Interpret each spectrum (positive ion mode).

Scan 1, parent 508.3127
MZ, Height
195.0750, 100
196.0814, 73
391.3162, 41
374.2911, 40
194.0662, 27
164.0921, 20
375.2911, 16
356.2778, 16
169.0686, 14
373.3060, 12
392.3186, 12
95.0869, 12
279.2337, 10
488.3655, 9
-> No confident match or formula. RT 310 s.

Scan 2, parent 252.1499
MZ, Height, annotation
252.1490, 100, C16H18N3+ (precursor)
236.1194, 22, C15H14N3+ (loss of CH4)
135.0900, 12, 
237.1248, 6, 
136.0942, 4, 
-> Composition C16H18N3+; not identified further. RT 321 s.

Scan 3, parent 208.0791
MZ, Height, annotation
208.0785, 100, C11H14NOS+ (precursor)
165.0243, 76, C8H7NOS+•
178.0311, 39, 
193.0554, 23, C10H11NOS+•
192.0472, 12, C10H10NOS+ (loss of CH4)
165.9944, 5, 
197.0170, 4, 
179.0337, 3, 
166.0248, 3, 
137.0285, 3, 
167.0224, 3, 
136.0228, 2, 
152.0163, 2, 
-> Likely formula C11H13NOS ([M+H]+, ion C11H14NOS+). RT 336 s.

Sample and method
Source given for the study: food metagenome
Mass spectrometer: maXis
Preparation in this study: Ethanol-water (19:1) extraction using FoodOmics protocol; sulfadimethoxine internal standard; C18 reverse-phase UHPLC; Bruker maXis Impact HD, ESI positive, MS and MS/MS.
This injection: extract: ethanol-water (19:1); method: C18 RP-UHPLC, positive ESI, maXis Impact; material: ground meat; strain: conventional ground beef
Data set: Sytem wide MS class 2018 Food group 1 meat
